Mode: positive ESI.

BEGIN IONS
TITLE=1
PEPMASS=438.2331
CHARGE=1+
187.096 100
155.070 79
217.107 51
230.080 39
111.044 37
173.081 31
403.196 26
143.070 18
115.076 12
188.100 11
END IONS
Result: Ion formula C19H36NO10+; adduct and structure open. RT 231 s.
Fragment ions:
403.196 C19H31O9+
230.080 C13H12NO3+
187.096 C9H15O4+
143.070 C7H11O3+
115.076 C6H11O2+
111.044 C6H7O2+

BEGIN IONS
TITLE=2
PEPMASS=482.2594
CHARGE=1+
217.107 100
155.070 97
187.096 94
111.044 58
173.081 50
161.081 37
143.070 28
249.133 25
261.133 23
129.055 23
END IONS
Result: Ion C21H40NO11+, likely [M+NH4]+ of C21H36O11; structure open. RT 252 s.
Fragment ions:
261.133 C12H21O6+
249.133 C11H21O6+
187.096 C9H15O4+
161.081 C7H13O4+
143.070 C7H11O3+
129.055 C6H9O3+
111.044 C6H7O2+

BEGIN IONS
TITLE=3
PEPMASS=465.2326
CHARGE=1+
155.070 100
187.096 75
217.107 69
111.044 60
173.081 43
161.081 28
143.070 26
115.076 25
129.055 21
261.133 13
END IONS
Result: Ion C21H37O11+, likely [M+H]+ of C21H36O11; structure open. Class: Carboxylic acids and derivatives. RT 249 s.
Fragment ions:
261.133 C12H21O6+
187.096 C9H15O4+
161.081 C7H13O4+
143.070 C7H11O3+
129.055 C6H9O3+
115.076 C6H11O2+
111.044 C6H7O2+

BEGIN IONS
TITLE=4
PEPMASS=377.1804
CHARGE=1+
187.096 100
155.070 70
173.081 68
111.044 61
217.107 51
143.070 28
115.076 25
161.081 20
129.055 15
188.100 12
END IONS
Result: Ion C17H29O9+, likely [M+H]+ of C17H28O9; structure open. RT 228 s.
Fragment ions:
187.096 C9H15O4+
161.081 C7H13O4+
143.070 C7H11O3+
129.055 C6H9O3+
115.076 C6H11O2+
111.044 C6H7O2+

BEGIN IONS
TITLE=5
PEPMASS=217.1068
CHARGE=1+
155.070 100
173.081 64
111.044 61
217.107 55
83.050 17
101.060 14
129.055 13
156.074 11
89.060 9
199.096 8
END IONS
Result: Ion formula C10H17O5+; adduct and structure open. RT 239 s.
Fragment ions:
199.096 C10H15O4+
129.055 C6H9O3+
111.044 C6H7O2+
101.060 C5H9O2+
89.060 C4H9O2+
83.050 C5H7O+

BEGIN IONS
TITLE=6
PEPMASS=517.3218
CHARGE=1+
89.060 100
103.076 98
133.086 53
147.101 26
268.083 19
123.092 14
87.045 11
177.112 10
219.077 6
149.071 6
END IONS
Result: Ion C23H49O12+, likely [M+H]+ of C23H48O12; structure open. RT 237 s.
Fragment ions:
177.112 C8H17O4+
147.101 C7H15O3+
133.086 C6H13O3+
103.076 C5H11O2+
89.060 C4H9O2+
87.045 C4H7O2+
Possible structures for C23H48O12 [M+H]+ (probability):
COCCOCCOCCOCCOCCOCCOCCOCCOCCOCCOCCO (30%)
other (70%)

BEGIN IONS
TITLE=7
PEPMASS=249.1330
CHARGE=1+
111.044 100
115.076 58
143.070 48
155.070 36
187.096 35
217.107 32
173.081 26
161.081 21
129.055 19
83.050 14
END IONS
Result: Ion C11H21O6+, likely [M+H]+ of C11H20O6; structure open. RT 234 s.
Fragment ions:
187.096 C9H15O4+
161.081 C7H13O4+
143.070 C7H11O3+
129.055 C6H9O3+
115.076 C6H11O2+
111.044 C6H7O2+
83.050 C5H7O+
Possible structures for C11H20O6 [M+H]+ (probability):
6-O-[2-(2-hydroxyethoxy)ethyl] 1-O-methyl hexanedioate, COC(=O)CCCCC(=O)OCCOCCO (in silico) (13%)
O=C(O)CCCCCC(=O)OCCOCCO (in silico) (4%)
other (83%)

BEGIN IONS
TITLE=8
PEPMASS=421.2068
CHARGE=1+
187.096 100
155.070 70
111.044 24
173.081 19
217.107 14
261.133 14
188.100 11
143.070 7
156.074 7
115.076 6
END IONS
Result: Ion C19H33O10+, likely [M+H]+ of C19H32O10; structure open. Class: Carboxylic acids and derivatives. RT 237 s.
Fragment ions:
261.133 C12H21O6+
187.096 C9H15O4+
143.070 C7H11O3+
115.076 C6H11O2+
111.044 C6H7O2+
Possible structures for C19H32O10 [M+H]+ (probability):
COC(=O)CCCCC(=O)OCCOCCOC(=O)CCCCC(=O)OCCO (in silico) (13%)
other (87%)

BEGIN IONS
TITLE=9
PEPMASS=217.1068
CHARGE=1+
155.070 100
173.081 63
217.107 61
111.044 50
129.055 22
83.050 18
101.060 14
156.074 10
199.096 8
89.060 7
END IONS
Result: Ion formula C10H17O5+; adduct and structure open. May be an in-source fragment. RT 227 s.
Fragment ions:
199.096 C10H15O4+
129.055 C6H9O3+
111.044 C6H7O2+
101.060 C5H9O2+
89.060 C4H9O2+
83.050 C5H7O+

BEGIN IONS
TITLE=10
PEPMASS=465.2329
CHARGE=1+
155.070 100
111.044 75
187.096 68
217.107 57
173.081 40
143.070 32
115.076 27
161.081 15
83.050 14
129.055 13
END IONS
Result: Ion C21H37O11+, likely [M+H]+ of C21H36O11; structure open. RT 233 s.
Fragment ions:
187.096 C9H15O4+
161.081 C7H13O4+
143.070 C7H11O3+
129.055 C6H9O3+
115.076 C6H11O2+
111.044 C6H7O2+
83.050 C5H7O+

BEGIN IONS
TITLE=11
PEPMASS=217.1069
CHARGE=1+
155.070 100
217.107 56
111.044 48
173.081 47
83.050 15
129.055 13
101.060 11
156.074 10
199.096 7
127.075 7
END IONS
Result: Ion formula C10H17O5+; adduct and structure open. RT 233 s.
Fragment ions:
199.096 C10H15O4+
129.055 C6H9O3+
127.075 C7H11O2+
111.044 C6H7O2+
101.060 C5H9O2+
83.050 C5H7O+

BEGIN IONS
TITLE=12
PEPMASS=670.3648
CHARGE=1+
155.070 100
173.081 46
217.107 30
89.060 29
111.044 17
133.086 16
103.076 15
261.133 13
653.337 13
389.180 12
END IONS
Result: Ion C30H56NO15+, likely [M+NH4]+ of C30H52O15; structure open. Class: Carboxylic acids and derivatives. RT 263 s.
Fragment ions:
653.337 C30H53O15+
389.180 C18H29O9+
261.133 C12H21O6+
133.086 C6H13O3+
111.044 C6H7O2+
103.076 C5H11O2+
89.060 C4H9O2+

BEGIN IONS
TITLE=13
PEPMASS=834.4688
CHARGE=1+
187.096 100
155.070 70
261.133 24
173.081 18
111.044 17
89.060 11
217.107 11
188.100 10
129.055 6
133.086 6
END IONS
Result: Unknown. RT 252 s.

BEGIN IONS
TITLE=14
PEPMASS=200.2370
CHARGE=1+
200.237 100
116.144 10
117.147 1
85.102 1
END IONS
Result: Ion formula C13H30N+; adduct and structure open. Class: Organonitrogen compounds. May be an in-source fragment. RT 235 s.
Fragment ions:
200.237 C13H30N+ precursor
116.144 C7H18N+
85.102 C6H13+

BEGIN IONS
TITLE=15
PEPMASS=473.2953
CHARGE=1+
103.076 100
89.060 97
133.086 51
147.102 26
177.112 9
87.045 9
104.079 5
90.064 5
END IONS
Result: Level 3: related to the [M+H]+ ion of undecaethylene glycol, OCCOCCOCCOCCOCCOCCOCCOCCOCCOCCOCCO, with -CH2O (-30.0106 Da). 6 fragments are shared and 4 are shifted. Formula C21H44O11, [M+H]+. The link is tentative. RT 234 s.
Fragment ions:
177.112 C8H17O4+
147.102 C7H15O3+
133.086 C6H13O3+
103.076 C5H11O2+
89.060 C4H9O2+
87.045 C4H7O2+

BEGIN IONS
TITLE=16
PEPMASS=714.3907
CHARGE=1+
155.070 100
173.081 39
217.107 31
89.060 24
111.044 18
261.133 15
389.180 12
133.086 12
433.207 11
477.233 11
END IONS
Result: Ion C32H60NO16+, likely [M+NH4]+ of C32H56O16; structure open. RT 259 s.
Fragment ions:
477.233 C22H37O11+
433.207 C20H33O10+
389.180 C18H29O9+
261.133 C12H21O6+
133.086 C6H13O3+
111.044 C6H7O2+
89.060 C4H9O2+

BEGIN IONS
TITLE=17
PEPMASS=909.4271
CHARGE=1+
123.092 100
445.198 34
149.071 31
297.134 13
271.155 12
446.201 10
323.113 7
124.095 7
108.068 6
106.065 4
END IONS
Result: Unknown. RT 238 s.

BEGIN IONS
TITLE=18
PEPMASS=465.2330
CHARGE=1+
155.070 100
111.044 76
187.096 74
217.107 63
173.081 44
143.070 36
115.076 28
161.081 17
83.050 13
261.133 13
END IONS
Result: Ion C21H37O11+, likely [M+H]+ of C21H36O11; structure open. Class: Carboxylic acids and derivatives. RT 238 s.
Fragment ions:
261.133 C12H21O6+
187.096 C9H15O4+
161.081 C7H13O4+
143.070 C7H11O3+
115.076 C6H11O2+
111.044 C6H7O2+
83.050 C5H7O+

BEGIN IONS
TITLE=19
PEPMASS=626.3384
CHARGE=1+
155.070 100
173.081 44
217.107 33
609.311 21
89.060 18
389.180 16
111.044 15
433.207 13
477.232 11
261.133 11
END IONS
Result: Ion C28H52NO14+, likely [M+NH4]+ of C28H48O14; structure open. Class: Carboxylic acids and derivatives. RT 260 s.
Fragment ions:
609.311 C28H49O14+
477.232 C22H37O11+
433.207 C20H33O10+
389.180 C18H29O9+
261.133 C12H21O6+
111.044 C6H7O2+
89.060 C4H9O2+

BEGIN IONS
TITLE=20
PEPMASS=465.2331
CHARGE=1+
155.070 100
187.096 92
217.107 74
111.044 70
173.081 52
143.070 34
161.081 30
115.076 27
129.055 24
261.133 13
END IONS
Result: Ion C21H37O11+, likely [M+H]+ of C21H36O11; structure open. RT 256 s.
Fragment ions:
261.133 C12H21O6+
187.096 C9H15O4+
161.081 C7H13O4+
143.070 C7H11O3+
129.055 C6H9O3+
115.076 C6H11O2+
111.044 C6H7O2+

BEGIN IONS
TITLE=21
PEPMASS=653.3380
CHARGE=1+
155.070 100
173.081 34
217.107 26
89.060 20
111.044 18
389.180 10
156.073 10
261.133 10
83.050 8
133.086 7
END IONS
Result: Ion formula C30H53O15+; adduct and structure open. RT 257 s.
Fragment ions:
389.180 C18H29O9+
261.133 C12H21O6+
133.086 C6H13O3+
111.044 C6H7O2+
89.060 C4H9O2+
83.050 C5H7O+

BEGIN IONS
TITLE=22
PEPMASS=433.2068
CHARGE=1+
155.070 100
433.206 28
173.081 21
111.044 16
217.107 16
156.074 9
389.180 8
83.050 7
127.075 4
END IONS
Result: Ion formula C20H33O10+; adduct and structure open. Class: Carboxylic acids and derivatives. May be an in-source fragment. RT 250 s.
Fragment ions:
433.206 C20H33O10+ precursor
389.180 C18H29O9+
127.075 C7H11O2+
111.044 C6H7O2+
83.050 C5H7O+

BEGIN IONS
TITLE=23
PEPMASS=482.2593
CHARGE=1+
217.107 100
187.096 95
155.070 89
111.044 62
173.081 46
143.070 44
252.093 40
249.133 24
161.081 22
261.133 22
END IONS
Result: Ion C21H40NO11+, likely [M+NH4]+ of C21H36O11; structure open. RT 235 s.
Fragment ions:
261.133 C12H21O6+
249.133 C11H21O6+
187.096 C9H15O4+
161.081 C7H13O4+
143.070 C7H11O3+
111.044 C6H7O2+

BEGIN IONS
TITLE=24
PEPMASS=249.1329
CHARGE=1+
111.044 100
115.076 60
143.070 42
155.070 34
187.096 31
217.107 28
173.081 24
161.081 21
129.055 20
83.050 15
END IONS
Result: Ion C11H21O6+, likely [M+H]+ of C11H20O6; structure open. RT 240 s.
Fragment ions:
187.096 C9H15O4+
161.081 C7H13O4+
143.070 C7H11O3+
129.055 C6H9O3+
115.076 C6H11O2+
111.044 C6H7O2+
83.050 C5H7O+
Possible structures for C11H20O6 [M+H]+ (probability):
6-O-[2-(2-hydroxyethoxy)ethyl] 1-O-methyl hexanedioate, COC(=O)CCCCC(=O)OCCOCCO (in silico) (13%)
O=C(O)CCCCCC(=O)OCCOCCO (in silico) (4%)
other (83%)

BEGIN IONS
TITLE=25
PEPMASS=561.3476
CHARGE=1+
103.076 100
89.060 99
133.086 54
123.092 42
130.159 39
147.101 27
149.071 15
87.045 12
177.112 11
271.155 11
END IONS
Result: Ion C25H53O13+, likely [M+H]+ of C25H52O13; structure open. Class: Organooxygen compounds. RT 241 s.
Fragment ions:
271.155 C14H23O5+
177.112 C8H17O4+
147.101 C7H15O3+
133.086 C6H13O3+
103.076 C5H11O2+
89.060 C4H9O2+
87.045 C4H7O2+
Possible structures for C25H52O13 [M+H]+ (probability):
COCCOCCOCCOCCOCCOCCOCCOCCOCCOCCOCCOCCO (50%)
other (50%)

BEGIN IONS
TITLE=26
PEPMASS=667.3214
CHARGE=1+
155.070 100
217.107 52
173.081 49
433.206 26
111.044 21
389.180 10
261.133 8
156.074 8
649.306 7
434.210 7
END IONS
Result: Ion C30H51O16+, likely [M+H]+ of C30H50O16; structure open. Class: Carboxylic acids and derivatives. RT 254 s.
Fragment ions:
649.306 C30H49O15+
433.206 C20H33O10+
389.180 C18H29O9+
261.133 C12H21O6+
111.044 C6H7O2+

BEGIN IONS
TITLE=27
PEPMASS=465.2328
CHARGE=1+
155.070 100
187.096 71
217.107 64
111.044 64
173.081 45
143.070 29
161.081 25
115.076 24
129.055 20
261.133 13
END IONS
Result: Ion C21H37O11+, likely [M+H]+ of C21H36O11; structure open. Class: Carboxylic acids and derivatives. RT 262 s.
Fragment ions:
261.133 C12H21O6+
187.096 C9H15O4+
161.081 C7H13O4+
143.070 C7H11O3+
129.055 C6H9O3+
115.076 C6H11O2+
111.044 C6H7O2+

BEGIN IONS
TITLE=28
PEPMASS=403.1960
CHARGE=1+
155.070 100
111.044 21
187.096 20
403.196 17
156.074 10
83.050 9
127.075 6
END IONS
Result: Ion formula C19H31O9+; adduct and structure open. This ion alone may not settle the call. RT 231 s.
Fragment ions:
403.196 C19H31O9+ precursor
187.096 C9H15O4+
127.075 C7H11O2+
111.044 C6H7O2+
83.050 C5H7O+

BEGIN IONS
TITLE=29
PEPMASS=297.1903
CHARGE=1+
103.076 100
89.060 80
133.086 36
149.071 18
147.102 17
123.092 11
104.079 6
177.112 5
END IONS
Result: Ion C13H29O7+, likely [M+H]+ of C13H28O7; structure open. Class: Organooxygen compounds. RT 231 s.
Fragment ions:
177.112 C8H17O4+
147.102 C7H15O3+
133.086 C6H13O3+
103.076 C5H11O2+
89.060 C4H9O2+
Possible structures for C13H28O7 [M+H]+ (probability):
hexaethylene glycol monomethyl ether, COCCOCCOCCOCCOCCOCCO (56%)
other (44%)

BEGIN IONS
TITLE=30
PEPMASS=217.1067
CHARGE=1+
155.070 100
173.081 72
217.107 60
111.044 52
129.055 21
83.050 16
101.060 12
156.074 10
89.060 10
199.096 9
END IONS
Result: Ion formula C10H17O5+; adduct and structure open. RT 258 s.
Fragment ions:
199.096 C10H15O4+
129.055 C6H9O3+
111.044 C6H7O2+
101.060 C5H9O2+
89.060 C4H9O2+
83.050 C5H7O+

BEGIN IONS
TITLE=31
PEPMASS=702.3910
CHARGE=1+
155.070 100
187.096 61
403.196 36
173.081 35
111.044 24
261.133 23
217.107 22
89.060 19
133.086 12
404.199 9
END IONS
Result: Ion C31H60NO16+, likely [M+NH4]+ of C31H56O16; structure open. Class: Carboxylic acids and derivatives. RT 254 s.
Fragment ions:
261.133 C12H21O6+
187.096 C9H15O4+
133.086 C6H13O3+
111.044 C6H7O2+
89.060 C4H9O2+

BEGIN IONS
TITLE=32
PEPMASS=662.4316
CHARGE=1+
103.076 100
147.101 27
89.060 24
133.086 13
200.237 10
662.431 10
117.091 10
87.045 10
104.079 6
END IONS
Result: Ion C30H64NO14+, likely [M+NH4]+ of C30H60O14; structure open. RT 239 s.
Fragment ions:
662.431 C30H64NO14+ precursor
200.237 C13H30N+
147.101 C7H15O3+
133.086 C6H13O3+
117.091 C6H13O2+
103.076 C5H11O2+
89.060 C4H9O2+
87.045 C4H7O2+
Possible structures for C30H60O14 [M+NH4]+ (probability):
C=CCOCCOCCOCCOCCOCCOCCOCCOCCOCCOCCOCCOCCOCCOC (30%)
COCCOCCOCCOCCOCCOCCOCCOCCOCCOCCOCCOCCOC1CCCCO1 (11%)
COCCOCCOCCOCCOCCOCCOCCOCCOCCOCCOCCOCCC(=O)OC(C)(C)C (5%)
C=COCCCOCCOCCOCCOCCOCCOCCOCCOCCOCCOCCOCCOCCOC (4%)
other (50%)

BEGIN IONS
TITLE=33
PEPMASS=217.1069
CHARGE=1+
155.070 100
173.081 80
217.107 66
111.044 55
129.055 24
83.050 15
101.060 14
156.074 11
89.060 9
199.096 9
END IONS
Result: Ion formula C10H17O5+; adduct and structure open. May be an in-source fragment. RT 252 s.
Fragment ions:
199.096 C10H15O4+
129.055 C6H9O3+
111.044 C6H7O2+
101.060 C5H9O2+
89.060 C4H9O2+
83.050 C5H7O+

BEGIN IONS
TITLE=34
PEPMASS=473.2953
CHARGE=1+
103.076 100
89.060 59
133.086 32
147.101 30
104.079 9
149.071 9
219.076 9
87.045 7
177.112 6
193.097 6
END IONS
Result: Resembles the [M+H]+ spectrum of undecaethylene glycol (OCCOCCOCCOCCOCCOCCOCCOCCOCCOCCOCCO, m/z 503.3062); the precursor differs by -CH2O. (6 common, 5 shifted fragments) Formula C21H44O11, [M+H]+. The link is tentative. RT 223 s.
Fragment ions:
177.112 C8H17O4+
147.101 C7H15O3+
133.086 C6H13O3+
103.076 C5H11O2+
89.060 C4H9O2+
87.045 C4H7O2+

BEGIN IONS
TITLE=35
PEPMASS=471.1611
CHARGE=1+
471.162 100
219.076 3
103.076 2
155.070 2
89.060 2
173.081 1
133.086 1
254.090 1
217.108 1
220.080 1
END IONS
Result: Unassigned. RT 242 s.

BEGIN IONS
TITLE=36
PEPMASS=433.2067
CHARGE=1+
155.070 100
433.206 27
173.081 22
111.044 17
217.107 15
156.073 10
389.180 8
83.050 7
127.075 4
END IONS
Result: Ion formula C20H33O10+; adduct and structure open. Class: Carboxylic acids and derivatives. May be an in-source fragment. RT 244 s.
Fragment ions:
433.206 C20H33O10+ precursor
389.180 C18H29O9+
127.075 C7H11O2+
111.044 C6H7O2+
83.050 C5H7O+

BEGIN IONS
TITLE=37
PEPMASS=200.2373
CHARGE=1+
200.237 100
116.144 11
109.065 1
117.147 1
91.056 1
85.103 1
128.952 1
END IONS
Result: Ion formula C13H30N+; adduct and structure open. Class: Organonitrogen compounds. RT 223 s.
Fragment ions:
200.237 C13H30N+ precursor
116.144 C7H18N+
85.103 C6H13+

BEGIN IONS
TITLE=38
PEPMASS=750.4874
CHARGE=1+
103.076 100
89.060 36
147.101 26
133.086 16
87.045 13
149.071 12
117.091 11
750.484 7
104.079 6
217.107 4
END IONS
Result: Ion C34H72NO16+, likely [M+NH4]+ of C34H68O16; structure open. Class: Organooxygen compounds. RT 245 s.
Fragment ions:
750.484 C34H72NO16+ precursor
147.101 C7H15O3+
133.086 C6H13O3+
117.091 C6H13O2+
103.076 C5H11O2+
89.060 C4H9O2+
87.045 C4H7O2+
Possible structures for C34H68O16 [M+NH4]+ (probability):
C=CCOCCOCCOCCOCCOCCOCCOCCOCCOCCOCCOCCOCCOCCOCCOCCOC (44%)
C=C(C)OCCOCCOCCOCCOCCOCCOCCOCCOCCOCCOCCOCCOCCOCCOCCOC (in silico) (3%)
C=COCCCOCCOCCOCCOCCOCCOCCOCCOCCOCCOCCOCCOCCOCCOCCOC (3%)
COCCOCCOCCOCCOCCOCCOCCOCCOCCOCCOCCOCCOCCOCCOC1CCCCO1 (in silico) (3%)
other (47%)

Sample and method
Species: Homo sapiens
Acquired on: Q Exactive
Preparation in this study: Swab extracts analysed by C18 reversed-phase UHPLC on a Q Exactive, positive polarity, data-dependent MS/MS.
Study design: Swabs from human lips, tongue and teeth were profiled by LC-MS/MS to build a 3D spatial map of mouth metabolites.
Method: C18 RP-UHPLC, Q Exactive, positive mode
Material: mouth swab
Project: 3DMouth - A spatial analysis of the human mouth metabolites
